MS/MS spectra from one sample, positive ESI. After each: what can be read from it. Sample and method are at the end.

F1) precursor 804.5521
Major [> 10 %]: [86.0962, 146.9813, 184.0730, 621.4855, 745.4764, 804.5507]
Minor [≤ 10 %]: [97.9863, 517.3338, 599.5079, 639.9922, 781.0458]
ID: Ion C44H80NNaO8P+, likely [M+Na]+ of C44H80NO8P; structure open. Confidence 0.91. Retention time: 37.7 min.
Peak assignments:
m/z 804.5507 C44H80NNaO8P+ precursor
m/z 745.4764 C41H71NaO8P+ (C3H9N lost)
m/z 146.9813 C2H5NaO4P+
m/z 97.9863 C3NO3+
m/z 86.0962 C5H12N+

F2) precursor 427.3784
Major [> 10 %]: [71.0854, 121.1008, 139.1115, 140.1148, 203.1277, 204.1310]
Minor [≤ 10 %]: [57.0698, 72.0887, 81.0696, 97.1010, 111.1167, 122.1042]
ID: Ion C26H51O4+, likely [M+H]+ of C26H50O4; structure open. Class: Fatty Acyls. Confidence 0.99. Retention time: 37.6 min.
Possible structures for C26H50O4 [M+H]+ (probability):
bis (2ethylhexyl) sebacate, CCCCC(CC)COC(=O)CCCCCCCCC(=O)OCC(CC)CCCC (0.30)
Dioctyl sebacate, CCCCCCCCOC(=O)CCCCCCCCC(=O)OCCCCCCCC (0.18)
bis(6-methylheptyl) decanedioate, CC(C)CCCCCOC(=O)CCCCCCCCC(=O)OCCCCCC(C)C (0.05)
bis(2-ethylhexyl) 2-ethyloctanedioate, CCCCC(CC)COC(=O)CCCCCC(CC)C(=O)OCC(CC)CCCC (0.04)
something else (0.43)
Peak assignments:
m/z 203.1277 C10H19O4+
m/z 139.1115 C9H15O+
m/z 121.1008 C9H13+
m/z 71.0854 C5H11+
m/z 57.0698 C4H9+

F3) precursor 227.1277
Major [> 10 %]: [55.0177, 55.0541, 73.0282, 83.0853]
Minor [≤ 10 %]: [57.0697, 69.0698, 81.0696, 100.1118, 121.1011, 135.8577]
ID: Ion C12H19O4+, likely [M+H]+ of C12H18O4; structure open. Confidence 0.98. Retention time: 37.6 min.
Possible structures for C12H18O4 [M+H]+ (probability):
1,6-Bis(acryloyloxy)hexane, C=CC(=O)OCCCCCCOC(=O)C=C (0.49)
(3-methyl-5-prop-2-enoyloxypentyl) prop-2-enoate, C=CC(=O)OCCC(C)CCOC(=O)C=C (0.07)
2-prop-2-enoyloxyhexyl prop-2-enoate, C=CC(=O)OCC(CCCC)OC(=O)C=C (0.04)
5-prop-2-enoyloxyhexyl prop-2-enoate, C=CC(=O)OCCCCC(C)OC(=O)C=C (0.04)
something else (0.36)
Peak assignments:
m/z 83.0853 C6H11+
m/z 73.0282 C3H5O2+
m/z 55.0541 C4H7+
m/z 55.0177 C3H3O+

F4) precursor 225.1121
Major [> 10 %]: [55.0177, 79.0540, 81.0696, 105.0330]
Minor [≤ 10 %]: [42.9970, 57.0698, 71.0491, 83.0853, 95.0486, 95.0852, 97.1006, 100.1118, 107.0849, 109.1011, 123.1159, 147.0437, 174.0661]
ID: Ion formula C12H17O4+; adduct and structure open. Confidence 0.99. Retention time: 37.4 min.
Peak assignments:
m/z 147.0437 C9H7O2+ (C3H10O2 lost)
m/z 105.0330 C7H5O+
m/z 95.0852 C7H11+
m/z 81.0696 C6H9+
m/z 79.0540 C6H7+
m/z 57.0698 C4H9+
m/z 55.0177 C3H3O+

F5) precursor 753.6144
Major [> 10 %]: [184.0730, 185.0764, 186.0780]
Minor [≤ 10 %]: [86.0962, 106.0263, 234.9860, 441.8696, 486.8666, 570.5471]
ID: Unknown. Retention time: 37.5 min.

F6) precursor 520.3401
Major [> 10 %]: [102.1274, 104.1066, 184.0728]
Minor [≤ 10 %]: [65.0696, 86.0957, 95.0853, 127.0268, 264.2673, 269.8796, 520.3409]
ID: Fragments are those of a lysophosphatidylcholine. Mass fits LPC 18:2, C26H50NO7P, as [M+H]+. Retention time: 37.4 min.
Peak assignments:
m/z 520.3409 C26H51NO7P+ precursor
m/z 264.2673 C18H34N+
m/z 184.0728 C5H15NO4P+
m/z 104.1066 C5H14NO+
m/z 102.1274 C6H16N+
m/z 86.0957 C5H12N+

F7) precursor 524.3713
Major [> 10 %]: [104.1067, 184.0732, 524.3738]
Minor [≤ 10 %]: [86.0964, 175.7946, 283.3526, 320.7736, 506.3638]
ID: [M+H]+ of LPC 18:0, C26H54NO7P (rule-based lipid annotation). The spectrum gives chain length, not branching or attachment site. Retention time: 37.4 min.
Peak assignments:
m/z 524.3738 C26H55NO7P+ precursor
m/z 184.0732 C5H15NO4P+
m/z 104.1067 C5H14NO+

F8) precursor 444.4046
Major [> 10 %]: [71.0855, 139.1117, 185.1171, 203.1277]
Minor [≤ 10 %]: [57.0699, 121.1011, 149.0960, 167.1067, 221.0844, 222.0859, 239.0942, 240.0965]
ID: Ion C26H54NO4+, likely [M+NH4]+ of C26H50O4; structure open. Confidence 0.96. Retention time: 37.3 min.
Possible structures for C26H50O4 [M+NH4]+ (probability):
bis (2ethylhexyl) sebacate, CCCCC(CC)COC(=O)CCCCCCCCC(=O)OCC(CC)CCCC (0.22)
Dioctyl sebacate, CCCCCCCCOC(=O)CCCCCCCCC(=O)OCCCCCCCC (0.08)
something else (0.70)
Peak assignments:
m/z 203.1277 C10H19O4+
m/z 185.1171 C10H17O3+
m/z 139.1117 C9H15O+
m/z 121.1011 C9H13+
m/z 71.0855 C5H11+
m/z 57.0699 C4H9+

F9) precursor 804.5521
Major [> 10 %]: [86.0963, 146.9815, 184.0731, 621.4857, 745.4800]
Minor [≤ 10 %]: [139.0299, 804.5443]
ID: Ion C44H80NNaO8P+, likely [M+Na]+ of C44H80NO8P; structure open. Class: Glycerophospholipids. Confidence 0.93. Retention time: 37.4 min.
Peak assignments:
m/z 804.5443 C44H80NNaO8P+ precursor
m/z 146.9815 C2H5NaO4P+
m/z 86.0963 C5H12N+

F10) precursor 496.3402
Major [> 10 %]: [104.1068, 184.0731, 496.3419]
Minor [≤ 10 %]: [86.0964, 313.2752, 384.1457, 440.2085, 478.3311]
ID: lysophosphatidylcholine; LPC 16:0; C24H50NO7P; [M+H]+. Retention time: 37.6 min.
Peak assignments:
m/z 496.3419 C24H51NO7P+ precursor
m/z 184.0731 C5H15NO4P+
m/z 104.1068 C5H14NO+
m/z 86.0964 C5H12N+

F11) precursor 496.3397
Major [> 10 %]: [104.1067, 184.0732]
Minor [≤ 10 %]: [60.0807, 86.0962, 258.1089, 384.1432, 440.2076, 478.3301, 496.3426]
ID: Level 3: LPC 16:0 | C24H50NO7P | [M+H]+. Retention time: 37.3 min.
Peak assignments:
m/z 496.3426 C24H51NO7P+ precursor
m/z 184.0732 C5H15NO4P+
m/z 104.1067 C5H14NO+
m/z 86.0962 C5H12N+

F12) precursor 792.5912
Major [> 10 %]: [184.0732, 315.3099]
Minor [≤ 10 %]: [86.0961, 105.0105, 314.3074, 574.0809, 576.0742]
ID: ether phosphatidylcholine; PC O-38:6; C46H82NO7P; [M+H]+. Retention time: 37.5 min.
Peak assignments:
m/z 184.0732 C5H15NO4P+

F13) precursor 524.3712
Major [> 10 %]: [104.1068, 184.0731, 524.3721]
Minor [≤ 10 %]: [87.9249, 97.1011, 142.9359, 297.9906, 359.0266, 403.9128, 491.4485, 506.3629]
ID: Lipid: LPC 18:0 (C26H54NO7P, [M+H]+). Retention time: 37.5 min.
Peak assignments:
m/z 524.3721 C26H55NO7P+ precursor
m/z 184.0731 C5H15NO4P+
m/z 104.1068 C5H14NO+

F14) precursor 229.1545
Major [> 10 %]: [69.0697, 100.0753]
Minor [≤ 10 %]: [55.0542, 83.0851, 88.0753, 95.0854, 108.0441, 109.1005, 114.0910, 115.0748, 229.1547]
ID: Tentative composition C11H21N2O3+. Confidence 0.81. Retention time: 37.3 min.
Peak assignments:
m/z 229.1547 C11H21N2O3+ precursor
m/z 115.0748 C6H11O2+
m/z 114.0910 C6H12NO+
m/z 108.0441 C6H6NO+
m/z 100.0753 C5H10NO+
m/z 95.0854 C7H11+
m/z 69.0697 C5H9+
m/z 55.0542 C4H7+

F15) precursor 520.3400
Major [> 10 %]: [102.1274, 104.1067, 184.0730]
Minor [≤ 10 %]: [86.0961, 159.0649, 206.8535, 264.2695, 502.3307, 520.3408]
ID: Level 3: LPC 18:2 | C26H50NO7P | [M+H]+. Retention time: 37.6 min.
Peak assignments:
m/z 520.3408 C26H51NO7P+ precursor
m/z 184.0730 C5H15NO4P+
m/z 159.0649 C7H11O4+
m/z 104.1067 C5H14NO+
m/z 102.1274 C6H16N+
m/z 86.0961 C5H12N+

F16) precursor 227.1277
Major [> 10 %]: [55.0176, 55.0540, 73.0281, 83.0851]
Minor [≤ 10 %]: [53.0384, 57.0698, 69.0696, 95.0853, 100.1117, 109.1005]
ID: Ion C12H19O4+, likely [M+H]+ of C12H18O4; structure open. Confidence 0.99. Retention time: 37.4 min.
Possible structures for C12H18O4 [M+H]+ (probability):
1,6-Bis(acryloyloxy)hexane, C=CC(=O)OCCCCCCOC(=O)C=C (0.49)
(3-methyl-5-prop-2-enoyloxypentyl) prop-2-enoate, C=CC(=O)OCCC(C)CCOC(=O)C=C (0.07)
2-prop-2-enoyloxyhexyl prop-2-enoate, C=CC(=O)OCC(CCCC)OC(=O)C=C (0.04)
5-prop-2-enoyloxyhexyl prop-2-enoate, C=CC(=O)OCCCCC(C)OC(=O)C=C (0.04)
something else (0.36)
Peak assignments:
m/z 83.0851 C6H11+
m/z 73.0281 C3H5O2+
m/z 55.0540 C4H7+
m/z 55.0176 C3H3O+

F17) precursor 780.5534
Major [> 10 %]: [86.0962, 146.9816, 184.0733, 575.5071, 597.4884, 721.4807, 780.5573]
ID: Ion formula C42H80NNaO8P+; adduct and structure open. Class: Glycerophospholipids. Confidence 0.99. Retention time: 37.5 min.
Peak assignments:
m/z 780.5573 C42H80NNaO8P+ precursor
m/z 146.9816 C2H5NaO4P+
m/z 86.0962 C5H12N+

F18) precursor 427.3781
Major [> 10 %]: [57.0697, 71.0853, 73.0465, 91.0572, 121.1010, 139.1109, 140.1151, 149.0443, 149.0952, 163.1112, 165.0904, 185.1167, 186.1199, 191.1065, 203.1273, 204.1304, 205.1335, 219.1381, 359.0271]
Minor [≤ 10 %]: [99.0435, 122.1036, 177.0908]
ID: Ion C26H51O4+, likely [M+H]+ of C26H50O4; structure open. Class: Fatty Acyls. Confidence 0.98. Retention time: 37.7 min.
Possible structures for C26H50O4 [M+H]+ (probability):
Dioctyl sebacate, CCCCCCCCOC(=O)CCCCCCCCC(=O)OCCCCCCCC (0.25)
bis (2ethylhexyl) sebacate, CCCCC(CC)COC(=O)CCCCCCCCC(=O)OCC(CC)CCCC (0.22)
bis(6-methylheptyl) decanedioate, CC(C)CCCCCOC(=O)CCCCCCCCC(=O)OCCCCCC(C)C (0.04)
something else (0.49)
Peak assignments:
m/z 203.1273 C10H19O4+
m/z 185.1167 C10H17O3+
m/z 165.0904 C10H13O2+
m/z 163.1112 C11H15O+
m/z 149.0952 C10H13O+
m/z 139.1109 C9H15O+
m/z 121.1010 C9H13+
m/z 99.0435 C5H7O2+
m/z 71.0853 C5H11+
m/z 57.0697 C4H9+

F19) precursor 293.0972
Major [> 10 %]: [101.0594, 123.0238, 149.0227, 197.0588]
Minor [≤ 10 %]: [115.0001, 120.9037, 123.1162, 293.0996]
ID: Ion C19H14FO2+, likely [M+H]+ of C19H13FO2; structure open. Class: Benzene and substituted derivatives. Confidence 0.96. Retention time: 37.4 min.
Possible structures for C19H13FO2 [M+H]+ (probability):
(2-fluorophenyl)-(4-phenoxyphenyl)methanone, O=C(c1ccc(Oc2ccccc2)cc1)c1ccccc1F (0.13)
(4-fluorophenyl)-(4-phenoxyphenyl)methanone, O=C(c1ccc(F)cc1)c1ccc(Oc2ccccc2)cc1 (0.05)
something else (0.82)
Peak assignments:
m/z 293.0996 C19H14FO2+ precursor
m/z 197.0588 C13H9O2+ (C6H5F lost)
m/z 123.0238 C7H4FO+

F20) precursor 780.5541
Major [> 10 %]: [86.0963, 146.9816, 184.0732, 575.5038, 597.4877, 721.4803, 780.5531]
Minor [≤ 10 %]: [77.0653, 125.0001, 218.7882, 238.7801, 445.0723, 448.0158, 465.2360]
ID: Ion formula C42H80NNaO8P+; adduct and structure open. Class: Glycerophospholipids. Confidence 0.99. Retention time: 37.7 min.
Peak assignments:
m/z 780.5531 C42H80NNaO8P+ precursor
m/z 597.4877 C39H65O4+
m/z 146.9816 C2H5NaO4P+
m/z 86.0963 C5H12N+

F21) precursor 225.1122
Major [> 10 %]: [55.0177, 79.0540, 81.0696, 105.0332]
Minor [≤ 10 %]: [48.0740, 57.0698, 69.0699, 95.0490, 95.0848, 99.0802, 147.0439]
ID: Ion formula C12H17O4+; adduct and structure open. Confidence 0.99. Retention time: 37.7 min.
Peak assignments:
m/z 147.0439 C9H7O2+ (C3H10O2 lost)
m/z 105.0332 C7H5O+
m/z 95.0490 C6H7O+
m/z 81.0696 C6H9+
m/z 79.0540 C6H7+
m/z 57.0698 C4H9+
m/z 55.0177 C3H3O+

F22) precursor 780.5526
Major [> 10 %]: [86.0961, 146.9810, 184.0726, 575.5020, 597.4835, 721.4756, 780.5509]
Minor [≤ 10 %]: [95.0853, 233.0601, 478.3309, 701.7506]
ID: Ion formula C42H80NNaO8P+; adduct and structure open. Class: Glycerophospholipids. Confidence 0.99. Retention time: 37.3 min.
Peak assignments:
m/z 780.5509 C42H80NNaO8P+ precursor
m/z 721.4756 C39H71NaO8P+ (C3H9N lost)
m/z 575.5020 C37H67O4+
m/z 146.9810 C2H5NaO4P+
m/z 86.0961 C5H12N+

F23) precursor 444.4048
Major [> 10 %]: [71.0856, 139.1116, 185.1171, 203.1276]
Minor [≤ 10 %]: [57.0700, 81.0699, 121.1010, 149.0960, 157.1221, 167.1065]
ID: Ion formula C26H54NO4+; adduct and structure open. Class: Fatty Acyls. Confidence 1.00. Retention time: 37.5 min.
Peak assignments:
m/z 203.1276 C10H19O4+
m/z 185.1171 C10H17O3+
m/z 139.1116 C9H15O+
m/z 121.1010 C9H13+
m/z 71.0856 C5H11+
m/z 57.0700 C4H9+

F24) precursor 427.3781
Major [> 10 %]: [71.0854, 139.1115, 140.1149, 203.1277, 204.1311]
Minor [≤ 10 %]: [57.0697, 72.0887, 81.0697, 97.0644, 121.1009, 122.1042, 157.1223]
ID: Ion C26H51O4+, likely [M+H]+ of C26H50O4; structure open. Class: Fatty Acyls. Confidence 0.99. Retention time: 37.5 min.
Possible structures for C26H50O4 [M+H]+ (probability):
bis (2ethylhexyl) sebacate, CCCCC(CC)COC(=O)CCCCCCCCC(=O)OCC(CC)CCCC (0.30)
Dioctyl sebacate, CCCCCCCCOC(=O)CCCCCCCCC(=O)OCCCCCCCC (0.18)
bis(6-methylheptyl) decanedioate, CC(C)CCCCCOC(=O)CCCCCCCCC(=O)OCCCCCC(C)C (0.05)
bis(2-ethylhexyl) 2-ethyloctanedioate, CCCCC(CC)COC(=O)CCCCCC(CC)C(=O)OCC(CC)CCCC (0.04)
something else (0.43)
Peak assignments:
m/z 203.1277 C10H19O4+
m/z 139.1115 C9H15O+
m/z 121.1009 C9H13+
m/z 71.0854 C5H11+
m/z 57.0697 C4H9+

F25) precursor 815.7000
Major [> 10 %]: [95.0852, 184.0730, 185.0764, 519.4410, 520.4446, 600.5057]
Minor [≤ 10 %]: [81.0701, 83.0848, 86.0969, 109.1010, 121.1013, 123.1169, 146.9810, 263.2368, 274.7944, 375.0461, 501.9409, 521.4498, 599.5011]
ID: Lipid PE-Cer 45:1;O2 (C47H95N2O6P, [M+H]+); chains and positions are not fixed. Confidence 0.98. Retention time: 37.3 min.
Peak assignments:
m/z 263.2368 C18H31O+
m/z 184.0730 C5H15NO4P+
m/z 123.1169 C9H15+
m/z 121.1013 C9H13+
m/z 109.1010 C8H13+
m/z 95.0852 C7H11+
m/z 86.0969 C5H12N+
m/z 83.0848 C6H11+
m/z 81.0701 C6H9+

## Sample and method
Source: Homo sapiens
Mass spectrometer: Orbitrap Eclipse
Preparation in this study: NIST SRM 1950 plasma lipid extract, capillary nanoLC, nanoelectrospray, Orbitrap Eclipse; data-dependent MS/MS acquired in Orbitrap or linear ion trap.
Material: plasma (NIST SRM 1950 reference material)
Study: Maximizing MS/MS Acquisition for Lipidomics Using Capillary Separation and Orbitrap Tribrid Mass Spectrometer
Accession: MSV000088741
